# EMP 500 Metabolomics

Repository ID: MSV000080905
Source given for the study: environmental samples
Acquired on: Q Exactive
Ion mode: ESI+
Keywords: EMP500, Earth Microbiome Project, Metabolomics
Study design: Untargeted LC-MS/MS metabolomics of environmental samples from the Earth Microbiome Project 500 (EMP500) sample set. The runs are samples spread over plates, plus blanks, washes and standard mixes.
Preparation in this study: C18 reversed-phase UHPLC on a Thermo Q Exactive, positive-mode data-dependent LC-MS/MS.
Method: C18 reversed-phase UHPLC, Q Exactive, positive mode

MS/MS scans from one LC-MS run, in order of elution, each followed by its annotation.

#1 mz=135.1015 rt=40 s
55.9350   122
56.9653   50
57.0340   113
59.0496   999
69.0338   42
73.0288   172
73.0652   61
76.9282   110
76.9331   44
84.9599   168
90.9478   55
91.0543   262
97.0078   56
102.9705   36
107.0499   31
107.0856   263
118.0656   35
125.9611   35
Likely formula C6H14O3 ([M+H]+, ion C6H15O3+). Likely class: Organooxygen compounds.
Fragment ions: 73.0652 C4H9O+ loss of C2H6O2; 73.0288 C3H5O2+ loss of C3H10O; 69.0338 C4H5O+ loss of C2H10O2; 59.0496 C3H7O+ loss of C3H8O2; 57.0340 C3H5O+ loss of C3H10O2
Possible structures for C6H14O3 [M+H]+ (probability): Diglyme, COCCOCCOC, p=0.04; poly(propylene glycol) macromolecule, CC(O)COC(C)CO, p=0.03; 1,1'-oxydi-2-propanol, CC(O)COCC(C)O, p=0.03; other, p=0.90

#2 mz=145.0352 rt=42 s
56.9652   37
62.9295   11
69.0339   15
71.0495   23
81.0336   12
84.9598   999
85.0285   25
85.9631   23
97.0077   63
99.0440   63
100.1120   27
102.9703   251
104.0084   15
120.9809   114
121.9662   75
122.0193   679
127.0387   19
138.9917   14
No annotation.

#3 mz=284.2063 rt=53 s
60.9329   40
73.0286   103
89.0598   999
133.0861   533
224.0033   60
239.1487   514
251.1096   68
Likely formula C12H26O6 ([M+NH4]+, ion C12H30NO6+). Likely class: Organooxygen compounds.
Fragment ions: 239.1487 C10H23O6+ loss of C2H7N; 133.0861 C6H13O3+; 89.0598 C4H9O2+; 73.0286 C3H5O2+
Possible structures for C12H26O6 [M+NH4]+ (probability): 3,6,9,12,15-Pentaoxaheptadecan-1-ol, CCOCCOCCOCCOCCOCCO, p=0.54; other, p=0.46

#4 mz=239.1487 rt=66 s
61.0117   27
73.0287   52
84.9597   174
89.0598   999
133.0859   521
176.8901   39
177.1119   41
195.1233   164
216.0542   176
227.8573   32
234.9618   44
The ion is C10H23O6+. Likely class: Organooxygen compounds. Possibly formed in the source.
Fragment ions: 195.1233 C8H19O5+ loss of C2H4O; 177.1119 C8H17O4+ loss of C2H6O2; 133.0859 C6H13O3+; 89.0598 C4H9O2+; 73.0287 C3H5O2+

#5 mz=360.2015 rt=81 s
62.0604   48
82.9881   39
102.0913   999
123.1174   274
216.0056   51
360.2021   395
Likely formula C17H29NO7 ([M+H]+, ion C17H30NO7+).
Fragment ions: 360.2021 C17H30NO7+ precursor; 123.1174 C9H15+; 102.0913 C5H12NO+; 62.0604 C2H8NO+
Possible structures for C17H29NO7 [M+H]+ (probability): CC1(C)CC(OC(=O)CC(CC(=O)O)C(=O)O)CC(C)(C)N1CCO (in silico), p=0.13; other, p=0.87

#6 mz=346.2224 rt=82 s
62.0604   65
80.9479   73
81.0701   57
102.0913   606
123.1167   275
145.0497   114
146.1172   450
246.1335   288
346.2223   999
Tentative composition C17H32NO6+.
Fragment ions: 346.2223 C17H32NO6+ precursor; 246.1335 C11H20NO5+; 146.1172 C7H16NO2+; 145.0497 C6H9O4+; 123.1167 C9H15+; 102.0913 C5H12NO+; 81.0701 C6H9+; 62.0604 C2H8NO+

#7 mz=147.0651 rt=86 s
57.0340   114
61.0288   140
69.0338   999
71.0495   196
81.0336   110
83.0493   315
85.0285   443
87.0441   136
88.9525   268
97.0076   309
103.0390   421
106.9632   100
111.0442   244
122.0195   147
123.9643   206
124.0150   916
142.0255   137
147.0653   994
The ion is C6H11O4+. Possibly formed in the source.
Fragment ions: 147.0653 C6H11O4+ precursor; 111.0442 C6H7O2+ loss of 2 H2O; 103.0390 C4H7O3+ loss of C2H4O; 87.0441 C4H7O2+ loss of C2H4O2; 85.0285 C4H5O2+ loss of C2H6O2; 83.0493 C5H7O+ loss of CH2O2 + H2O; 81.0336 C5H5O+ loss of CH6O3; 71.0495 C4H7O+ loss of C2H4O3; 69.0338 C4H5O+ loss of C2H6O3; 61.0288 C2H5O2+ loss of C4H6O2; 57.0340 C3H5O+ loss of C3H6O3

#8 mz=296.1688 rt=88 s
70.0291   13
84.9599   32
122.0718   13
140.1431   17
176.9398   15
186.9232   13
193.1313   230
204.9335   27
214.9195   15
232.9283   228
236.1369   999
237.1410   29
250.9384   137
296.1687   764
Not annotated.

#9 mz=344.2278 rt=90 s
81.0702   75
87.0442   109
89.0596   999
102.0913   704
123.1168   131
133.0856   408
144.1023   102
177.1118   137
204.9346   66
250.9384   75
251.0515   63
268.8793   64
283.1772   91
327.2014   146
The ion is C14H34NO8+. Likely class: Organooxygen compounds.
Fragment ions: 327.2014 C14H31O8+ loss of NH3; 177.1118 C8H17O4+; 133.0856 C6H13O3+; 123.1168 C9H15+; 89.0596 C4H9O2+; 87.0442 C4H7O2+; 81.0702 C6H9+

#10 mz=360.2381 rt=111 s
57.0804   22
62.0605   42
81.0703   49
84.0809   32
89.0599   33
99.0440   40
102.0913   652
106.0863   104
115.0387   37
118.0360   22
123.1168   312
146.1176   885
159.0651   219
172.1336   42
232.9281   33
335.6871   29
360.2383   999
Likely formula C18H33NO6 ([M+H]+, ion C18H34NO6+).
Fragment ions: 360.2383 C18H34NO6+ precursor; 172.1336 C9H18NO2+; 159.0651 C7H11O4+; 146.1176 C7H16NO2+; 123.1168 C9H15+; 115.0387 C5H7O3+; 106.0863 C4H12NO2+; 102.0913 C5H12NO+; 99.0440 C5H7O2+; 81.0703 C6H9+; 62.0605 C2H8NO+
Possible structures for C18H33NO6 [M+H]+ (probability): COC(=O)CCC(=O)OC1CC(C)(C)N(OCC(C)(C)O)C(C)(C)C1, p=0.04; CC(C)(O)CON1C(C)(C)CC(OC(=O)CCCC(=O)O)CC1(C)C, p=0.03; CC1(C)CC(O)CC(C)(C)N1CCOCCOC(=O)CCCC(=O)O (in silico), p=0.03; other, p=0.90

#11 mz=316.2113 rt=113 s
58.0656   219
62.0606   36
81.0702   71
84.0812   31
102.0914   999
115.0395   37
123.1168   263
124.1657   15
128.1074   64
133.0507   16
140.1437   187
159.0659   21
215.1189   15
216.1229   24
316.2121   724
Likely formula C16H29NO5 ([M+H]+, ion C16H30NO5+). Likely class: Fatty Acyls.
Fragment ions: 316.2121 C16H30NO5+ precursor; 140.1437 C9H18N+; 128.1074 C7H14NO+; 123.1168 C9H15+; 102.0914 C5H12NO+; 81.0702 C6H9+; 58.0656 C3H8N+
Possible structures for C16H29NO5 [M+H]+ (probability): COC(=O)CCC(=O)OCCN1C(C)(C)CC(O)CC1(C)C, p=0.50; C=C(CC(=O)OC)OOCCN1C(C)(C)CC(O)CC1(C)C, p=0.06; other, p=0.44

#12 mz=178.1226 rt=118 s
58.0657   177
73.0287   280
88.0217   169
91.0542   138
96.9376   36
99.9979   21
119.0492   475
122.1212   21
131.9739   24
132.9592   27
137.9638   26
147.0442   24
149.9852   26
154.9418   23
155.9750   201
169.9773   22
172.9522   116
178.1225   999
The ion is C11H16NO+.
Fragment ions: 178.1225 C11H16NO+ precursor; 119.0492 C8H7O+ loss of C3H9N; 91.0542 C7H7+ loss of C4H9NO; 58.0657 C3H8N+
Possible structures for C11H16NO [M]+ (probability): trimethyl(phenacyl)azanium, C[N+](C)(C)CC(=O)c1ccccc1, p=0.40; (2-formylphenyl)methyl-trimethylazanium, C[N+](C)(C)Cc1ccccc1C=O, p=0.14; (3-formylphenyl)methyl-trimethylazanium, C[N+](C)(C)Cc1cccc(C=O)c1, p=0.10; (4-formylphenyl)methyl-trimethylazanium, C[N+](C)(C)Cc1ccc(C=O)cc1, p=0.03; other, p=0.33

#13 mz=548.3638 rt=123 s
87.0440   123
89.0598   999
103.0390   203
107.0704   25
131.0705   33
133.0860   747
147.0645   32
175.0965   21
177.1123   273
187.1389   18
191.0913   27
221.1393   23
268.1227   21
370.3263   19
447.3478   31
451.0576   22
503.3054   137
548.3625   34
Likely formula C24H50O12 ([M+NH4]+, ion C24H54NO12+). Likely class: Organooxygen compounds.
Fragment ions: 548.3625 C24H54NO12+ precursor; 503.3054 C22H47O12+ loss of C2H7N; 177.1123 C8H17O4+; 133.0860 C6H13O3+; 103.0390 C4H7O3+; 89.0598 C4H9O2+; 87.0440 C4H7O2+

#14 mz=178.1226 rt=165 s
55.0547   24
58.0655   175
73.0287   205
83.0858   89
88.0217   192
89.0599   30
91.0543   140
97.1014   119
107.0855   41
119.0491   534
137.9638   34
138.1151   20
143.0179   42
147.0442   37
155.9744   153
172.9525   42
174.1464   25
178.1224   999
The ion is C11H16NO+.
Fragment ions: 178.1224 C11H16NO+ precursor; 119.0491 C8H7O+ loss of C3H9N; 107.0855 C8H11+ loss of C3H5NO; 97.1014 C7H13+ loss of C4H3NO; 91.0543 C7H7+ loss of C4H9NO; 83.0858 C6H11+ loss of C5H5NO; 58.0655 C3H8N+; 55.0547 C4H7+
Possible structures for C11H16NO [M]+ (probability): trimethyl(phenacyl)azanium, C[N+](C)(C)CC(=O)c1ccccc1, p=0.40; (2-formylphenyl)methyl-trimethylazanium, C[N+](C)(C)Cc1ccccc1C=O, p=0.14; (3-formylphenyl)methyl-trimethylazanium, C[N+](C)(C)Cc1cccc(C=O)c1, p=0.10; (4-formylphenyl)methyl-trimethylazanium, C[N+](C)(C)Cc1ccc(C=O)cc1, p=0.03; other, p=0.33

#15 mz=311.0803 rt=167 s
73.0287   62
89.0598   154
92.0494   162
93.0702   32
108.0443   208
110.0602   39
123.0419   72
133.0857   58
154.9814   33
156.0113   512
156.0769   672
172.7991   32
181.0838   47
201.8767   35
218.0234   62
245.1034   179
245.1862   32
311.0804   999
Level 3: C12H14N4O4S | [M+H]+ | Sulfadimethoxine or isomer | COc1cc(NS(=O)(=O)c2ccc(N)cc2)nc(OC)n1 The spectrum does not separate it from Sulfadoxine (COc1ncnc(NS(=O)(=O)c2ccc(N)cc2)c1OC).
Fragment ions: 311.0804 C12H15N4O4S+ precursor; 245.1034 C12H13N4O2+ loss of H2O2S; 218.0234 C6H8N3O4S+ loss of C6H7N; 156.0769 C6H10N3O2+; 156.0113 C6H6NO2S+; 110.0602 C6H8NO+; 108.0443 C6H6NO+; 92.0494 C6H6N+

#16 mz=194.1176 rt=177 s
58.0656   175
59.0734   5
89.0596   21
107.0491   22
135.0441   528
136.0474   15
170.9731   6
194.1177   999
Likely formula C11H16NO2 ([M]+, ion C11H16NO2+).
Fragment ions: 194.1177 C11H16NO2+ precursor; 135.0441 C8H7O2+ loss of C3H9N; 107.0491 C7H7O+ loss of C4H9NO; 58.0656 C3H8N+
Possible structures for C11H16NO2 [M]+ (probability): (4-carboxyphenyl)methyl-trimethylazanium, C[N+](C)(C)Cc1ccc(C(=O)O)cc1, p=0.57; (3-carboxyphenyl)methyl-trimethylazanium, C[N+](C)(C)Cc1cccc(C(=O)O)c1, p=0.06; other, p=0.37

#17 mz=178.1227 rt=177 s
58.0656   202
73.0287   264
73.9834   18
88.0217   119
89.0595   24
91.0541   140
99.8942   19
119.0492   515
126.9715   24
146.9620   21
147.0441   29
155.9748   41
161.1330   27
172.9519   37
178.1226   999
The ion is C11H16NO+.
Fragment ions: 178.1226 C11H16NO+ precursor; 119.0492 C8H7O+ loss of C3H9N; 91.0541 C7H7+ loss of C4H9NO; 58.0656 C3H8N+
Possible structures for C11H16NO [M]+ (probability): trimethyl(phenacyl)azanium, C[N+](C)(C)CC(=O)c1ccccc1, p=0.40; (2-formylphenyl)methyl-trimethylazanium, C[N+](C)(C)Cc1ccccc1C=O, p=0.14; (3-formylphenyl)methyl-trimethylazanium, C[N+](C)(C)Cc1cccc(C=O)c1, p=0.10; (4-formylphenyl)methyl-trimethylazanium, C[N+](C)(C)Cc1ccc(C=O)cc1, p=0.03; other, p=0.33

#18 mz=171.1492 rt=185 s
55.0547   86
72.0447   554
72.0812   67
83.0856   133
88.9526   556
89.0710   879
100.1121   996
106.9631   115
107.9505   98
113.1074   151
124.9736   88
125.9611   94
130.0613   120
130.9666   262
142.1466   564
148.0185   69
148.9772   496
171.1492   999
Likely formula C9H18N2O ([M+H]+, ion C9H19N2O+).
Fragment ions: 171.1492 C9H19N2O+ precursor; 113.1074 C6H13N2+ loss of C3H6O; 100.1121 C6H14N+ loss of C3H5NO; 89.0710 C3H9N2O+ loss of C6H10; 83.0856 C6H11+ loss of C3H8N2O; 72.0812 C4H10N+ loss of C5H9NO; 72.0447 C3H6NO+ loss of C6H13N; 55.0547 C4H7+
Possible structures for C9H18N2O [M+H]+ (probability): 3-Cyclohexyl-1,1-dimethylurea, CN(C)C(=O)NC1CCCCC1, p=0.33; 1-Cyclohexyl-3-ethylurea, CCNC(=O)NC1CCCCC1, p=0.04; other, p=0.63

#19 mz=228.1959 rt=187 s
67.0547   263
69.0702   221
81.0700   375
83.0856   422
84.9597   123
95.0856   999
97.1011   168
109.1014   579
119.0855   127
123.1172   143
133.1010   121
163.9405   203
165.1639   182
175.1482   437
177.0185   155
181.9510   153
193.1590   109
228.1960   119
The ion is C13H26NO2+. Likely class: Fatty Acyls.
Fragment ions: 228.1960 C13H26NO2+ precursor; 193.1590 C13H21O+ loss of H2O + NH3; 175.1482 C13H19+ loss of 2 H2O + NH3; 165.1639 C12H21+ loss of CH5NO2; 133.1010 C10H13+ loss of C3H13NO2; 123.1172 C9H15+; 119.0855 C9H11+; 109.1014 C8H13+; 97.1011 C7H13+; 95.0856 C7H11+; 83.0856 C6H11+; 81.0700 C6H9+; 69.0702 C5H9+; 67.0547 C5H7+

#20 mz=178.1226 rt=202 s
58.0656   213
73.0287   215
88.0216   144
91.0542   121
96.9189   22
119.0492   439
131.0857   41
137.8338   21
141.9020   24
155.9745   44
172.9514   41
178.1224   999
The ion is C11H16NO+.
Fragment ions: 178.1224 C11H16NO+ precursor; 131.0857 C10H11+ loss of CH5NO; 119.0492 C8H7O+ loss of C3H9N; 91.0542 C7H7+ loss of C4H9NO; 58.0656 C3H8N+
Possible structures for C11H16NO [M]+ (probability): trimethyl(phenacyl)azanium, C[N+](C)(C)CC(=O)c1ccccc1, p=0.40; (2-formylphenyl)methyl-trimethylazanium, C[N+](C)(C)Cc1ccccc1C=O, p=0.14; (3-formylphenyl)methyl-trimethylazanium, C[N+](C)(C)Cc1cccc(C=O)c1, p=0.10; (4-formylphenyl)methyl-trimethylazanium, C[N+](C)(C)Cc1ccc(C=O)cc1, p=0.03; other, p=0.33

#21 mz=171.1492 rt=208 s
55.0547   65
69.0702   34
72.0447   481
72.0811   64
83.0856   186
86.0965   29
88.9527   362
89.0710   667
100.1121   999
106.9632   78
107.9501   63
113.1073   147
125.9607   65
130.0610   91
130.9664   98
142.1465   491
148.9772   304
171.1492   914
Likely formula C9H18N2O ([M+H]+, ion C9H19N2O+).
Fragment ions: 171.1492 C9H19N2O+ precursor; 113.1073 C6H13N2+ loss of C3H6O; 100.1121 C6H14N+ loss of C3H5NO; 89.0710 C3H9N2O+ loss of C6H10; 83.0856 C6H11+ loss of C3H8N2O; 72.0811 C4H10N+ loss of C5H9NO; 72.0447 C3H6NO+ loss of C6H13N; 55.0547 C4H7+
Possible structures for C9H18N2O [M+H]+ (probability): 3-Cyclohexyl-1,1-dimethylurea, CN(C)C(=O)NC1CCCCC1, p=0.33; 1-Cyclohexyl-3-ethylurea, CCNC(=O)NC1CCCCC1, p=0.04; other, p=0.63

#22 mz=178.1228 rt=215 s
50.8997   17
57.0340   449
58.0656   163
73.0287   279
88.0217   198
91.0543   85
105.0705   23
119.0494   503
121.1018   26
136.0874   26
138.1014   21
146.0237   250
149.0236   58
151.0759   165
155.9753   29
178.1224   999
Likely formula C11H15NO ([M+H]+, ion C11H16NO+).
Fragment ions: 178.1224 C11H16NO+ precursor; 121.1018 C9H13+ loss of C2H3NO; 119.0494 C8H7O+ loss of C3H9N; 105.0705 C8H9+ loss of C3H7NO; 91.0543 C7H7+ loss of C4H9NO; 58.0656 C3H8N+; 57.0340 C3H5O+

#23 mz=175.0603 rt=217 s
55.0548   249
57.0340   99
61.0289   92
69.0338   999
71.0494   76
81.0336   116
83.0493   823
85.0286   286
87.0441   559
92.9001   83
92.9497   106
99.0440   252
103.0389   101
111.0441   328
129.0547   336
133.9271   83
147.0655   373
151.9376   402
The ion is C7H11O5+.
Fragment ions: 147.0655 C6H11O4+ loss of CO; 129.0547 C6H9O3+ loss of CH2O2; 111.0441 C6H7O2+ loss of CH2O2 + H2O; 103.0389 C4H7O3+ loss of C3H4O2; 99.0440 C5H7O2+ loss of C2H4O3; 87.0441 C4H7O2+ loss of C3H4O3; 85.0286 C4H5O2+ loss of C3H6O3; 83.0493 C5H7O+ loss of C2H4O4; 81.0336 C5H5O+ loss of C2H6O4; 71.0494 C4H7O+; 69.0338 C4H5O+; 61.0289 C2H5O2+; 57.0340 C3H5O+; 55.0548 C4H7+

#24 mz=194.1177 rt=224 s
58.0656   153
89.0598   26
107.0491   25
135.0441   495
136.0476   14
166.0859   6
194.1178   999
Likely formula C11H16NO2 ([M]+, ion C11H16NO2+).
Fragment ions: 194.1178 C11H16NO2+ precursor; 135.0441 C8H7O2+ loss of C3H9N; 107.0491 C7H7O+ loss of C4H9NO; 58.0656 C3H8N+
Possible structures for C11H16NO2 [M]+ (probability): (4-carboxyphenyl)methyl-trimethylazanium, C[N+](C)(C)Cc1ccc(C(=O)O)cc1, p=0.57; (3-carboxyphenyl)methyl-trimethylazanium, C[N+](C)(C)Cc1cccc(C(=O)O)c1, p=0.06; other, p=0.37

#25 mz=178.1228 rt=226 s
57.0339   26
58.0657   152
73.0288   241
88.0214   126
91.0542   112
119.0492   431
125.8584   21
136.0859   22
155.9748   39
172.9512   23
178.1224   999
The ion is C11H16NO+.
Fragment ions: 178.1224 C11H16NO+ precursor; 119.0492 C8H7O+ loss of C3H9N; 91.0542 C7H7+ loss of C4H9NO; 58.0657 C3H8N+; 57.0339 C3H5O+
Possible structures for C11H16NO [M]+ (probability): trimethyl(phenacyl)azanium, C[N+](C)(C)CC(=O)c1ccccc1, p=0.40; (2-formylphenyl)methyl-trimethylazanium, C[N+](C)(C)Cc1ccccc1C=O, p=0.14; (3-formylphenyl)methyl-trimethylazanium, C[N+](C)(C)Cc1cccc(C=O)c1, p=0.10; (4-formylphenyl)methyl-trimethylazanium, C[N+](C)(C)Cc1ccc(C=O)cc1, p=0.03; other, p=0.33

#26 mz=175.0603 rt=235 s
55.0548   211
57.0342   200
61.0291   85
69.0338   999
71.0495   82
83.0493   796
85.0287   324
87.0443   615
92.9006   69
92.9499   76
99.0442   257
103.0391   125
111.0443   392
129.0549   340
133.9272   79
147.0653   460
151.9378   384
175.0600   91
The ion is C7H11O5+.
Fragment ions: 175.0600 C7H11O5+ precursor; 147.0653 C6H11O4+ loss of CO; 129.0549 C6H9O3+ loss of CH2O2; 111.0443 C6H7O2+ loss of CH2O2 + H2O; 103.0391 C4H7O3+ loss of C3H4O2; 99.0442 C5H7O2+ loss of C2H4O3; 87.0443 C4H7O2+ loss of C3H4O3; 85.0287 C4H5O2+ loss of C3H6O3; 83.0493 C5H7O+ loss of C2H4O4; 71.0495 C4H7O+; 69.0338 C4H5O+; 61.0291 C2H5O2+; 57.0342 C3H5O+; 55.0548 C4H7+

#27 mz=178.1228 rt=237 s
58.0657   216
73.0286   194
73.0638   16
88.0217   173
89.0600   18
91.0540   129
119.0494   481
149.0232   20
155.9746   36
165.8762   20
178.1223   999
The ion is C11H16NO+.
Fragment ions: 178.1223 C11H16NO+ precursor; 119.0494 C8H7O+ loss of C3H9N; 91.0540 C7H7+ loss of C4H9NO; 58.0657 C3H8N+
Possible structures for C11H16NO [M]+ (probability): trimethyl(phenacyl)azanium, C[N+](C)(C)CC(=O)c1ccccc1, p=0.40; (2-formylphenyl)methyl-trimethylazanium, C[N+](C)(C)Cc1ccccc1C=O, p=0.14; (3-formylphenyl)methyl-trimethylazanium, C[N+](C)(C)Cc1cccc(C=O)c1, p=0.10; (4-formylphenyl)methyl-trimethylazanium, C[N+](C)(C)Cc1ccc(C=O)cc1, p=0.03; other, p=0.33

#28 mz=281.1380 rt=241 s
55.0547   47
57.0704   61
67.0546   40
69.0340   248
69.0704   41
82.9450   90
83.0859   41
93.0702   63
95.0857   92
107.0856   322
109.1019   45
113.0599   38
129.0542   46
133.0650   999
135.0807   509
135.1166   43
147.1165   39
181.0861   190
The ion is C15H21O5+.
Fragment ions: 181.0861 C10H13O3+; 135.1166 C10H15+; 135.0807 C9H11O+; 133.0650 C9H9O+; 129.0542 C6H9O3+; 109.1019 C8H13+; 107.0856 C8H11+; 95.0857 C7H11+; 93.0702 C7H9+; 83.0859 C6H11+; 69.0704 C5H9+; 69.0340 C4H5O+; 67.0546 C5H7+; 57.0704 C4H9+; 55.0547 C4H7+

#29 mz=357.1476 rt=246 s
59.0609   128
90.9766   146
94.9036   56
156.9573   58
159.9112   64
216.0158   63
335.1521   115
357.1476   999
No confident match or formula.
